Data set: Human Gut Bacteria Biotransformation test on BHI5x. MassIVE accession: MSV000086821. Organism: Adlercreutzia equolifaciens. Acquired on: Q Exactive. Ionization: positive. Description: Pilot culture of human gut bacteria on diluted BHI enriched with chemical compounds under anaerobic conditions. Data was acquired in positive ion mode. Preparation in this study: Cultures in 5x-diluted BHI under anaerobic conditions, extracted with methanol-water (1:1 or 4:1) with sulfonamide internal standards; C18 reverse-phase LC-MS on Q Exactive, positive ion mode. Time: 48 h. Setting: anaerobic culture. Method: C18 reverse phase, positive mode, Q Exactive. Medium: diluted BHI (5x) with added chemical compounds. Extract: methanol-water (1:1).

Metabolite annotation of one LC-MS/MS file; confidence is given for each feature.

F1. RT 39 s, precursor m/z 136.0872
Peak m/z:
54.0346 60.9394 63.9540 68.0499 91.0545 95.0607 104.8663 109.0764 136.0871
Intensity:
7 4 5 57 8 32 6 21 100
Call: Composition C7H10N3+; not identified further. Confidence 1.00.
Annotated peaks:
- 54.0346 C3H4N+ loss of C4H6N2
- 68.0499 C4H6N+ loss of C3H4N2
- 95.0607 C5H7N2+ loss of C2H3N
- 109.0764 C6H9N2+ loss of HCN
- 136.0871 C7H10N3+ (precursor)

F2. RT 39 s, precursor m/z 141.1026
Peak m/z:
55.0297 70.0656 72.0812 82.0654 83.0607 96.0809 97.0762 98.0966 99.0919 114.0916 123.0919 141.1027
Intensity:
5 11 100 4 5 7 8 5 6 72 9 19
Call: Composition C7H13N2O+; not identified further. Confidence 0.99.
Annotated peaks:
- 55.0297 C2H3N2+ loss of C5H10O
- 70.0656 C4H8N+ loss of C3H5NO
- 72.0812 C4H10N+ loss of C3H3NO
- 82.0654 C5H8N+ loss of C2H5NO
- 83.0607 C4H7N2+ loss of C3H6O
- 96.0809 C6H10N+ loss of CH3NO
- 97.0762 C5H9N2+ loss of C2H4O
- 98.0966 C6H12N+ loss of HNCO
- 99.0919 C5H11N2+ loss of C2H2O
- 114.0916 C6H12NO+ loss of HCN
- 123.0919 C7H11N2+ loss of H2O
- 141.1027 C7H13N2O+ (precursor)

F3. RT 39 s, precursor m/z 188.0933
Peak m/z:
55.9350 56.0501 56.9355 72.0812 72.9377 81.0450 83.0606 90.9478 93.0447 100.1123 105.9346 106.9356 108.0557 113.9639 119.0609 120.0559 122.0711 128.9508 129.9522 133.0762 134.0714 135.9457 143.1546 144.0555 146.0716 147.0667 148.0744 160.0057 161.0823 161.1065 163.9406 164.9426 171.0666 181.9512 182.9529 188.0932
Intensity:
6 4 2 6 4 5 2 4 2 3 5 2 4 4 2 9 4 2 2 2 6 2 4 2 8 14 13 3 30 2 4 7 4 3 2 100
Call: Composition C9H10N5+; not identified further. Confidence 0.98.
Annotated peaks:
- 56.0501 C3H6N+
- 81.0450 C4H5N2+
- 83.0606 C4H7N2+
- 93.0447 C5H5N2+ loss of C4H5N3
- 108.0557 C5H6N3+ loss of C4H4N2
- 119.0609 C7H7N2+ loss of C2H3N3
- 120.0559 C6H6N3+ loss of C3H4N2
- 122.0711 C6H8N3+ loss of C3H2N2
- 133.0762 C8H9N2+ loss of CHN3
- 134.0714 C7H8N3+ loss of C2H2N2
- 144.0555 C8H6N3+ loss of CH4N2
- 146.0716 C8H8N3+ loss of CH2N2
- 147.0667 C7H7N4+ loss of C2H3N
- 148.0744 C7H8N4+•
- 161.0823 C8H9N4+ loss of HCN
- 171.0666 C9H7N4+ loss of NH3
- 188.0932 C9H10N5+ (precursor)

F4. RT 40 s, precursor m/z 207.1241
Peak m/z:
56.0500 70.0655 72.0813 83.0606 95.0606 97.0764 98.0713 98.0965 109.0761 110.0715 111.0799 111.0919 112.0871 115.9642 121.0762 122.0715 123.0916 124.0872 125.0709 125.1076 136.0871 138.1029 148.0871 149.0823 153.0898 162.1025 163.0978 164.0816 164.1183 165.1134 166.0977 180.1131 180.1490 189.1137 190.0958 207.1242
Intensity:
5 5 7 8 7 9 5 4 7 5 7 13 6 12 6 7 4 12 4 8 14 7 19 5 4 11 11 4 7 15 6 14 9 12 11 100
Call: Best ion formula, uncertain: C10H15N4O+. This ion alone may not settle the call. Confidence 0.85.
Annotated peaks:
- 56.0500 C3H6N+
- 70.0655 C4H8N+
- 72.0813 C4H10N+
- 83.0606 C4H7N2+
- 95.0606 C5H7N2+
- 97.0764 C5H9N2+
- 98.0713 C4H8N3+
- 98.0965 C6H12N+
- 109.0761 C6H9N2+ loss of C4H6N2O
- 110.0715 C5H8N3+ loss of C5H7NO
- 111.0799 C7H11O+ loss of C3H4N4
- 111.0919 C6H11N2+ loss of C4H4N2O
- 112.0871 C5H10N3+ loss of C5H5NO
- 121.0762 C7H9N2+ loss of C3H6N2O
- 122.0715 C6H8N3+ loss of C4H7NO
- 123.0916 C7H11N2+ loss of C3H4N2O
- 124.0872 C6H10N3+ loss of C4H5NO
- 125.0709 C6H9N2O+ loss of C4H6N2
- 125.1076 C7H13N2+ loss of C3H2N2O
- 136.0871 C7H10N3+ loss of C3H5NO
- 138.1029 C7H12N3+ loss of C3H3NO
- 148.0871 C8H10N3+ loss of C2H5NO
- 149.0823 C7H9N4+ loss of C3H6O
- 153.0898 C7H11N3O+•
- 162.1025 C9H12N3+ loss of CH3NO
- 163.0978 C8H11N4+ loss of C2H4O
- 164.0816 C8H10N3O+ loss of C2H5N
- 164.1183 C9H14N3+ loss of HNCO
- 165.1134 C8H13N4+ loss of C2H2O
- 166.0977 C8H12N3O+ loss of C2H3N
- 180.1131 C9H14N3O+ loss of HCN
- 189.1137 C10H13N4+ loss of H2O
- 207.1242 C10H15N4O+ (precursor)

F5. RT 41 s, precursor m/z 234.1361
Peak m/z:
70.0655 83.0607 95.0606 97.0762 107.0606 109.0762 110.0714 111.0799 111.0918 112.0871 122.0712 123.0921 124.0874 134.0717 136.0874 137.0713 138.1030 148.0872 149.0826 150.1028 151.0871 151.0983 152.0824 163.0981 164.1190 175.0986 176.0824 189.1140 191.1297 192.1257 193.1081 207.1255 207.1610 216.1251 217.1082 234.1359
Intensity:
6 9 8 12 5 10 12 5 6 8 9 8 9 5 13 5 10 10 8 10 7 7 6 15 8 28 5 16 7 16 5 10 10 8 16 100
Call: Composition C11H16N5O+; not identified further. This ion alone may not settle the call. Confidence 0.93.
Annotated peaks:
- 70.0655 C4H8N+
- 83.0607 C4H7N2+
- 95.0606 C5H7N2+
- 97.0762 C5H9N2+
- 107.0606 C6H7N2+
- 109.0762 C6H9N2+
- 110.0714 C5H8N3+
- 111.0799 C7H11O+
- 111.0918 C6H11N2+
- 112.0871 C5H10N3+
- 122.0712 C6H8N3+
- 123.0921 C7H11N2+
- 124.0874 C6H10N3+
- 134.0717 C7H8N3+
- 136.0874 C7H10N3+ loss of C4H6N2O
- 137.0713 C7H9N2O+ loss of C4H7N3
- 138.1030 C7H12N3+ loss of C4H4N2O
- 148.0872 C8H10N3+ loss of C3H6N2O
- 149.0826 C7H9N4+ loss of C4H7NO
- 150.1028 C8H12N3+ loss of C3H4N2O
- 151.0871 C8H11N2O+ loss of C3H5N3
- 151.0983 C7H11N4+ loss of C4H5NO
- 152.0824 C7H10N3O+ loss of C4H6N2
- 163.0981 C8H11N4+ loss of C3H5NO
- 164.1190 C9H14N3+ loss of C2H2N2O
- 175.0986 C9H11N4+ loss of C2H5NO
- 176.0824 C9H10N3O+ loss of C2H6N2
- 189.1140 C10H13N4+ loss of CH3NO
- 191.1297 C10H15N4+ loss of HNCO
- 193.1081 C9H13N4O+ loss of C2H3N
- 216.1251 C11H14N5+ loss of H2O
- 217.1082 C11H13N4O+ loss of NH3
- 234.1359 C11H16N5O+ (precursor)

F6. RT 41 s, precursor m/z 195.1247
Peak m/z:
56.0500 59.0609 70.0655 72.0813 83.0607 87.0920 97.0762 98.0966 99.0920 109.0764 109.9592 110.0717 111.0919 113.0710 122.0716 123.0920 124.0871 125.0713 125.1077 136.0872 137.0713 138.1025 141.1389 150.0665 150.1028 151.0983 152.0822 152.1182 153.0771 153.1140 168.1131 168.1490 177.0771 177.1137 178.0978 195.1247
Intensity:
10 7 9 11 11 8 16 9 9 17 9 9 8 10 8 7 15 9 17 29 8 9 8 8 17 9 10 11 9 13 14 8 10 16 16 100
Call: Best ion formula, uncertain: C9H15N4O+. Confidence 0.54.
Annotated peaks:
- 56.0500 C3H6N+
- 59.0609 C2H7N2+
- 70.0655 C4H8N+
- 72.0813 C4H10N+
- 83.0607 C4H7N2+
- 87.0920 C4H11N2+
- 97.0762 C5H9N2+ loss of C4H6N2O
- 98.0966 C6H12N+ loss of C3H3N3O
- 99.0920 C5H11N2+ loss of C4H4N2O
- 109.0764 C6H9N2+ loss of C3H6N2O
- 110.0717 C5H8N3+ loss of C4H7NO
- 111.0919 C6H11N2+ loss of C3H4N2O
- 113.0710 C5H9N2O+ loss of C4H6N2
- 122.0716 C6H8N3+ loss of C3H7NO
- 123.0920 C7H11N2+ loss of C2H4N2O
- 124.0871 C6H10N3+ loss of C3H5NO
- 125.0713 C6H9N2O+ loss of C3H6N2
- 125.1077 C7H13N2+ loss of C2H2N2O
- 136.0872 C7H10N3+ loss of C2H5NO
- 137.0713 C7H9N2O+ loss of C2H6N2
- 138.1025 C7H12N3+ loss of C2H3NO
- 150.0665 C7H8N3O+ loss of C2H7N
- 150.1028 C8H12N3+ loss of CH3NO
- 151.0983 C7H11N4+ loss of C2H4O
- 152.0822 C7H10N3O+ loss of C2H5N
- 152.1182 C8H14N3+ loss of HNCO
- 153.0771 C6H9N4O+ loss of C3H6
- 153.1140 C7H13N4+ loss of C2H2O
- 168.1131 C8H14N3O+ loss of HCN
- 178.0978 C9H12N3O+ loss of NH3
- 195.1247 C9H15N4O+ (precursor)

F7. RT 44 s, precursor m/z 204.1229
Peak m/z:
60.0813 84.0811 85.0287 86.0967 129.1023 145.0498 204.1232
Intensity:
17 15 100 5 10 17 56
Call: Level 3: C9H17NO4 | [M+H]+ | Acetylcarnitine or isomer | CC(=O)OC(CC(=O)[O-])C[N+](C)(C)C Shorthand CAR 2:0.
Annotated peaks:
- 60.0813 C3H10N+
- 84.0811 C5H10N+
- 85.0287 C4H5O2+
- 145.0498 C6H9O4+ loss of C3H9N
- 204.1232 C9H18NO4+ (precursor)

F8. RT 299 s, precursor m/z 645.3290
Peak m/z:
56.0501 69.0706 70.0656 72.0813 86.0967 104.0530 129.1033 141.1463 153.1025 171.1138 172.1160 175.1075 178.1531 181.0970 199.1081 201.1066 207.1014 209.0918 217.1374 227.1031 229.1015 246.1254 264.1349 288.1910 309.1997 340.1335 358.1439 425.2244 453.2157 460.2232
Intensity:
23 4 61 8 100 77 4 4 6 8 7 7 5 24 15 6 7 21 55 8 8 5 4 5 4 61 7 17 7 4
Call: Ion C28H49N6O9S+, likely [M+H]+ of C28H48N6O9S; structure open. Confidence 0.91.
Possible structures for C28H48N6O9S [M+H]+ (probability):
- CCC(C)C(NC(=O)C(CCSC)NC(=O)C1CCCN1C(=O)C(N)CCC(=O)O)C(=O)NCC(=O)NC(C(=O)O)C(C)C, p=30%
- CSCCC(NC(=O)C1CCCN1C(=O)C(N)CCC(=O)O)C(=O)NC(CC(C)C)C(=O)NCC(=O)NC(C(=O)O)C(C)C (in silico), p=6%
- other, p=64%
Annotated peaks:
- 56.0501 C3H6N+
- 69.0706 C5H9+
- 70.0656 C4H8N+
- 72.0813 C4H10N+
- 86.0967 C5H12N+
- 104.0530 C4H10NS+
- 129.1033 C6H13N2O+
- 153.1025 C8H13N2O+
- 171.1138 C8H15N2O2+
- 172.1160 C9H18NS+
- 175.1075 C7H15N2O3+
- 181.0970 C9H13N2O2+
- 199.1081 C9H15N2O3+
- 201.1066 C9H17N2OS+
- 207.1014 C12H15O3+
- 209.0918 C10H13N2O3+
- 217.1374 C10H21N2OS+
- 227.1031 C10H15N2O4+
- 264.1349 C13H18N3O3+
- 309.1997 C17H29N2OS+
- 358.1439 C15H24N3O5S+
- 425.2244 C16H33N4O9+
- 453.2157 C20H37O9S+
- 460.2232 C19H34N5O6S+

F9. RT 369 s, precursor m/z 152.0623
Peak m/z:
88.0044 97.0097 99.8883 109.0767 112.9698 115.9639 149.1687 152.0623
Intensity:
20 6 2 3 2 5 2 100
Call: No annotation.

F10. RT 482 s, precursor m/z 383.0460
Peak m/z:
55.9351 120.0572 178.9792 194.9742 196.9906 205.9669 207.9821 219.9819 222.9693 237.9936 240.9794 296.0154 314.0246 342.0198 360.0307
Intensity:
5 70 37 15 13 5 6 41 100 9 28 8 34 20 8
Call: No confident match or formula.

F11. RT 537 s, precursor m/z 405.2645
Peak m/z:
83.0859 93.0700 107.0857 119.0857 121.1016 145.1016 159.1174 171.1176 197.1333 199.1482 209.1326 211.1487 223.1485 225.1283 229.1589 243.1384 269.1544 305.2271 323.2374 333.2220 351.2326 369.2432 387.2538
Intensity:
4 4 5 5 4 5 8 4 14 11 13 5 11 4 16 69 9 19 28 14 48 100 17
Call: Ion C24H37O5+, likely [M+H]+ of C24H36O5; structure open. Confidence 0.94.
Possible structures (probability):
- 7beta-hydroxy-3,12-dioxo-5beta-cholan-24-oate, CC(CCC(=O)O)C1CCC2C3C(O)CC4CC(=O)CCC4(C)C3CC(=O)C12C as [M+H]+, p=17%
- 3alpha,12alpha-Dihydroxy-6-oxo-5beta-chol-7-en-24-oic Acid, CC(CCC(=O)O)C1CCC2C3=CC(=O)C4CC(O)CCC4(C)C3CC(O)C21C as [M+H]+, p=11%
- CC(CCC(=O)O)C1CCC2C3C(O)CC4CC(O)CCC4(C)C3C(=O)C(O)C12C as [M+H-H2O]+, p=4%
- CC12CCC(O)CC1CC(=O)C1(C)C2CC(=O)C2(C)C(CCCC(=O)O)CCC21 as [M+H]+, p=3%
- other, p=65%
Annotated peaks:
- 83.0859 C6H11+
- 93.0700 C7H9+
- 107.0857 C8H11+
- 119.0857 C9H11+
- 121.1016 C9H13+
- 145.1016 C11H13+
- 159.1174 C12H15+
- 171.1176 C13H15+
- 197.1333 C15H17+
- 199.1482 C15H19+
- 209.1326 C16H17+
- 211.1487 C16H19+
- 229.1589 C16H21O+
- 243.1384 C16H19O2+
- 305.2271 C23H29+
- 323.2374 C23H31O+ loss of CH6O4
- 333.2220 C24H29O+ loss of H8O4
- 351.2326 C24H31O2+ loss of 3 H2O
- 369.2432 C24H33O3+ loss of 2 H2O
- 387.2538 C24H35O4+ loss of H2O

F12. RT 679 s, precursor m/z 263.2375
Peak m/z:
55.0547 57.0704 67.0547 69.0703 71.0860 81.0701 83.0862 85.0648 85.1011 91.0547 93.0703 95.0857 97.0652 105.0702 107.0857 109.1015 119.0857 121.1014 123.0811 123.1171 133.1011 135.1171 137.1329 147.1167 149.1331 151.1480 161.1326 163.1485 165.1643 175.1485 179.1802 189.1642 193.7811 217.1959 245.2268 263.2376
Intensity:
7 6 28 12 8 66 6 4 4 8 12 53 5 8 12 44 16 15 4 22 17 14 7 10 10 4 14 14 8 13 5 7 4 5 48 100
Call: Composition C18H31O+; not identified further. Class: Fatty Acyls. Confidence 1.00.
Annotated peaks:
- 55.0547 C4H7+
- 57.0704 C4H9+
- 67.0547 C5H7+
- 69.0703 C5H9+
- 71.0860 C5H11+
- 81.0701 C6H9+
- 83.0862 C6H11+
- 85.0648 C5H9O+
- 85.1011 C6H13+
- 91.0547 C7H7+
- 93.0703 C7H9+
- 95.0857 C7H11+
- 97.0652 C6H9O+
- 105.0702 C8H9+
- 107.0857 C8H11+
- 109.1015 C8H13+
- 119.0857 C9H11+
- 121.1014 C9H13+
- 123.0811 C8H11O+
- 123.1171 C9H15+
- 133.1011 C10H13+
- 135.1171 C10H15+
- 137.1329 C10H17+
- 147.1167 C11H15+
- 149.1331 C11H17+
- 151.1480 C11H19+
- 161.1326 C12H17+
- 163.1485 C12H19+
- 165.1643 C12H21+ loss of C6H10O
- 175.1485 C13H19+ loss of C5H12O
- 179.1802 C13H23+ loss of C5H8O
- 189.1642 C14H21+ loss of C4H10O
- 217.1959 C16H25+ loss of C2H6O
- 245.2268 C18H29+ loss of H2O
- 263.2376 C18H31O+ (precursor)
